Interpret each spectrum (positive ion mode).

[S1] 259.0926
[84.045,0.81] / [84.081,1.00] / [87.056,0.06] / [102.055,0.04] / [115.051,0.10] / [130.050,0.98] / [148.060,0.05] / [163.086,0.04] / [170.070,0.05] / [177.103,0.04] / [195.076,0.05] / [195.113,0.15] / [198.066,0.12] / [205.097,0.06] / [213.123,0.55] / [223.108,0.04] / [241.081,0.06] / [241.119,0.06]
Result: Ion formula probably C10H15N2O6+. Likely class: Carboxylic acids and derivatives. (p = 0.84). Elutes at 133 s.

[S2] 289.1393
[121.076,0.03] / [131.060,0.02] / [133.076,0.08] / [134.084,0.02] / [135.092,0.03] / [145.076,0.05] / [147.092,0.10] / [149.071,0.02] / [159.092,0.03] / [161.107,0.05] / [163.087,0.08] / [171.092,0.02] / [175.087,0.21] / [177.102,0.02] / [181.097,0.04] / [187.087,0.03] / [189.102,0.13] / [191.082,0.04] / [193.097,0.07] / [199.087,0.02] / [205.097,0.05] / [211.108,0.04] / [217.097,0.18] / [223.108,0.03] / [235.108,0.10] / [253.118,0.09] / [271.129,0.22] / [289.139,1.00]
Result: Likely formula C12H20N2O6 ([M+H]+, ion C12H21N2O6+). Likely class: Diazines. (p = 1.00). Elutes at 133 s.
Possible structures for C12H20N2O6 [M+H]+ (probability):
4-[6-(2,3,4-trihydroxybutyl)pyrazin-2-yl]butane-1,2,3-triol, OCC(O)C(O)Cc1cncc(CC(O)C(O)CO)n1 (0.09)
4-[5-(2,3,4-trihydroxybutyl)pyrazin-2-yl]butane-1,2,3-triol, OCC(O)C(O)Cc1cnc(CC(O)C(O)CO)cn1 (in silico) (0.06)
other (0.85)

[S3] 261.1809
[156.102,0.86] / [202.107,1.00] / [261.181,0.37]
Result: Ion formula C12H25N2O4+; adduct and structure open. (p = 0.96). Elutes at 172 s.

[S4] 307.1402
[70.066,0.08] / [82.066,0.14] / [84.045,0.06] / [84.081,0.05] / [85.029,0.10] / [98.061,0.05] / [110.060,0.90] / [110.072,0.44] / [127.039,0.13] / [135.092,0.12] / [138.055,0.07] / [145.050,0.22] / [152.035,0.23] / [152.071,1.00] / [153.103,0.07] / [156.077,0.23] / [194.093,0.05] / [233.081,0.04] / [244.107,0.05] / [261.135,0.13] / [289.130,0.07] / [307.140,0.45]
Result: Likely formula C14H18N4O4 ([M+H]+, ion C14H19N4O4+). (p = 0.84). Elutes at 137 s.

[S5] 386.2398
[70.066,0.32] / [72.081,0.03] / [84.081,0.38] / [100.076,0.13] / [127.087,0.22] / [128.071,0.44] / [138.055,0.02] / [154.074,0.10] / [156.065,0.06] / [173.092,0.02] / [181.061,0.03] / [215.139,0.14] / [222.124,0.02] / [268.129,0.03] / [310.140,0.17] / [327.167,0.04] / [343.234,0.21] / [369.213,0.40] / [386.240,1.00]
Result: Ion formula C17H32N5O5+; adduct and structure open. (p = 0.98). Elutes at 129 s.

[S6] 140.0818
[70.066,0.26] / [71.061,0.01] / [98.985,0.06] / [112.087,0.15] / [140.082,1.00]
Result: Likely formula C6H9N3O ([M+H]+, ion C6H10N3O+). (p = 0.92). Elutes at 124 s.
Possible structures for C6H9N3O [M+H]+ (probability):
2-amino-5-ethylidene-1-methylimidazol-4-one, CC=C1C(=O)NC(=N)N1C (0.25)
other (0.75)

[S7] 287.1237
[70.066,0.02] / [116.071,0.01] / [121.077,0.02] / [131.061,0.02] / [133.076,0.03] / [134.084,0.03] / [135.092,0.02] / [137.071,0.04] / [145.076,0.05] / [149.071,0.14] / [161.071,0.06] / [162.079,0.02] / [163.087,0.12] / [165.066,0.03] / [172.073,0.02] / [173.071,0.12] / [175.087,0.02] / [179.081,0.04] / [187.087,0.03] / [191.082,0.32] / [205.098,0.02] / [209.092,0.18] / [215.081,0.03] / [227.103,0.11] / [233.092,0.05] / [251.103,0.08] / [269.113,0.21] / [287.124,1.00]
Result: Ion formula C12H19N2O6+; adduct and structure open. Likely class: Diazines. (p = 1.00). Elutes at 157 s.

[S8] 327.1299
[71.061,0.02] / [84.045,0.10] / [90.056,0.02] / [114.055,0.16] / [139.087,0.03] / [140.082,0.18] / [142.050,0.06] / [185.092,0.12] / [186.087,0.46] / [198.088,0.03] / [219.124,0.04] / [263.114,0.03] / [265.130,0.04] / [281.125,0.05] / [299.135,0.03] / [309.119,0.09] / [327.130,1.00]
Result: Ion formula C13H19N4O6+; adduct and structure open. (p = 0.95). Elutes at 134 s.

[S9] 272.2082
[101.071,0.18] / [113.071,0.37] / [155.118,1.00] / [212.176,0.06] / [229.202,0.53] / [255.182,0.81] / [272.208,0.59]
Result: Ion C12H26N5O2+; neutral C12H25N5O2, RDBE 3; structure open. Elutes at 168 s.

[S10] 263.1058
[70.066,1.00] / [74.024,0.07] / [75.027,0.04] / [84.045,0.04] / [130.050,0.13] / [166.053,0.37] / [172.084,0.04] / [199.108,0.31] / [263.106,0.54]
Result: Likely formula C10H18N2O4S ([M+H]+, ion C10H19N2O4S+). Likely class: Carboxylic acids and derivatives. (p = 0.99). Elutes at 144 s.
Possible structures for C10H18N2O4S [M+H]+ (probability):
CS(=O)CCC(NC(=O)C1CCCN1)C(=O)O (in silico) (0.21)
other (0.79)

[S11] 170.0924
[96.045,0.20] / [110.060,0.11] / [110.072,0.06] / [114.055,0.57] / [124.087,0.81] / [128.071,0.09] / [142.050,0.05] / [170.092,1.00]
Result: Ion formula C7H12N3O2+; adduct and structure open. (p = 1.00). Elutes at 137 s.

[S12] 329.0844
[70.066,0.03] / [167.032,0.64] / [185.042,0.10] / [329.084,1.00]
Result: Ion formula C12H18NaO9+; adduct and structure open. Another ion of the same compound would help confirm this. (p = 0.97). Elutes at 161 s.

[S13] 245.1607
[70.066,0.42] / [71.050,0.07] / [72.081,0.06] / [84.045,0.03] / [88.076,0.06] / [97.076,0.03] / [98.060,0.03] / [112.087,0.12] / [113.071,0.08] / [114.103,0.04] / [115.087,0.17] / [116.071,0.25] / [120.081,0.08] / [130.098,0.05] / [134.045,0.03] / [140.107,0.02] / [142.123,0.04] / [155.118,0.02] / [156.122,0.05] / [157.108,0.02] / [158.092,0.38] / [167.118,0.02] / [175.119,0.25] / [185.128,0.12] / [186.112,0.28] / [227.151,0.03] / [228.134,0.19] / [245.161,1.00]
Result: [M+H]+ of C4:0 N-Acyl Arginine (C10H20N4O3); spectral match. CCCC(=O)NC(CCCN=C(N)N)C(=O)O. Elutes at 164 s.

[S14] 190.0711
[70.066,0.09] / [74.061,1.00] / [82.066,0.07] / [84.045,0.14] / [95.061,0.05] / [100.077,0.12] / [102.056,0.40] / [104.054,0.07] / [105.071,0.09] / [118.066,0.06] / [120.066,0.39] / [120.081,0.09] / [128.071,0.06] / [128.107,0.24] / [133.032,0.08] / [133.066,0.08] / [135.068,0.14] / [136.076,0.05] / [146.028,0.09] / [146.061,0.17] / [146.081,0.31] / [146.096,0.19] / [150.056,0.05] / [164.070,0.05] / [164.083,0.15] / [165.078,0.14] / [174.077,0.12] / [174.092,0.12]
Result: Ion formula C7H12NO5+; adduct and structure open. Likely class: Carboxylic acids and derivatives. (p = 1.00). Elutes at 153 s.

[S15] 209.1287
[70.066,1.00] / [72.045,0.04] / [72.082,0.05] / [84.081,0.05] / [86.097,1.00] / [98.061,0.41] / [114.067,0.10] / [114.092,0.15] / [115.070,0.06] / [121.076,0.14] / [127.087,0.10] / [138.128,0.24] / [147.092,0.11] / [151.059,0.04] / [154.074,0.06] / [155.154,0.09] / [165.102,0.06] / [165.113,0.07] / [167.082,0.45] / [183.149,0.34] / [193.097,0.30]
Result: Ion formula C11H17N2O2+; adduct and structure open. Likely class: Carboxylic acids and derivatives. (p = 0.99). Elutes at 136 s.

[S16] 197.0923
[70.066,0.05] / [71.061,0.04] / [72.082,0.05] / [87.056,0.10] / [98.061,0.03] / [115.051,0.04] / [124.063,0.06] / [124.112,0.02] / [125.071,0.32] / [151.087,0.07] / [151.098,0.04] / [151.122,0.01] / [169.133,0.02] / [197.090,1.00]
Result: Unknown. Elutes at 162 s.

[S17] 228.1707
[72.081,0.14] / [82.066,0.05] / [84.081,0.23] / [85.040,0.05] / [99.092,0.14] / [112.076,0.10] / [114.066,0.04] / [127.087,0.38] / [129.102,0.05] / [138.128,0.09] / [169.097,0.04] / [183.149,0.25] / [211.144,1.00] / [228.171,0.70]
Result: Ion formula C11H22N3O2+; adduct and structure open. Likely class: Carboxylic acids and derivatives. (p = 0.97). Elutes at 135 s.
Possible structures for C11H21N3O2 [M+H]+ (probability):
3-(4-aminobutyl)-6-propan-2-ylpiperazine-2,5-dione, CC(C)C1NC(=O)C(CCCCN)NC1=O (in silico) (0.10)
other (0.90)

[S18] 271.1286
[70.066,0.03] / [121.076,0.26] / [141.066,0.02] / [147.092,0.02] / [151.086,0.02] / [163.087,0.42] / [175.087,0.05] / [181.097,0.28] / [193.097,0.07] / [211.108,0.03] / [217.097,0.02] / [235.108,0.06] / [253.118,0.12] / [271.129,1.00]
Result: Likely formula C12H18N2O5 ([M+H]+, ion C12H19N2O5+). (p = 0.92). Elutes at 174 s.
Possible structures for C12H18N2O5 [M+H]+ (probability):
OCC(O)C=Cc1cnc(CC(O)C(O)CO)cn1 (0.18)
other (0.82)

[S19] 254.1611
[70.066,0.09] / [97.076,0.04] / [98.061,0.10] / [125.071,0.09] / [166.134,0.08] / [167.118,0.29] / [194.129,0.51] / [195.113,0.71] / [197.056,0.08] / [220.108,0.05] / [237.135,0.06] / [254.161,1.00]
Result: Ion formula C11H20N5O2+; adduct and structure open. Likely class: Carboxylic acids and derivatives. (p = 1.00). Elutes at 136 s.

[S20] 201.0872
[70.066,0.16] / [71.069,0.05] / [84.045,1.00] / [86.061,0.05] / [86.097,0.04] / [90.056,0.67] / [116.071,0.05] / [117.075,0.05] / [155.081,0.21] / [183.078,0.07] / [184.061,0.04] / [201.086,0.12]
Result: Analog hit: Pyroglutamylglycine | O=C(O)CNC(=O)C1CCC(=O)N1 | [M+H]+ | delta +14.0157 | +CH2. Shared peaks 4, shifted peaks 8. Formula C8H12N2O4, [M+H]+. Treat the relationship as a lead only. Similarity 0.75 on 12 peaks. Elutes at 154 s.

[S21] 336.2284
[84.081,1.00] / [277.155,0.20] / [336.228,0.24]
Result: Likely formula C18H30N3O3 ([M]+, ion C18H30N3O3+). Likely class: Carboxylic acids and derivatives. (p = 0.93). Elutes at 170 s.
Possible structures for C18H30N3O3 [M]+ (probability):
C[N+](C)(C)CCCCC(N)C(=O)NC(Cc1ccccc1)C(=O)O (in silico) (0.21)
other (0.79)

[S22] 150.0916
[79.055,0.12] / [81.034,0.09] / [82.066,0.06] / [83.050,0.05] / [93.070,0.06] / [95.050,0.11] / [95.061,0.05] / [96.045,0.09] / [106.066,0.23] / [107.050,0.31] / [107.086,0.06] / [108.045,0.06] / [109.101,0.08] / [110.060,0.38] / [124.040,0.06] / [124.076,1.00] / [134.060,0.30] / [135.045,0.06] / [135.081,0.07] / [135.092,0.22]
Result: Ion formula C9H12NO+; adduct and structure open. (p = 0.98). Elutes at 149 s.

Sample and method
MS platform: Q Exactive
This injection: extract: PBS; run type: medium control; medium: SY
Dataset: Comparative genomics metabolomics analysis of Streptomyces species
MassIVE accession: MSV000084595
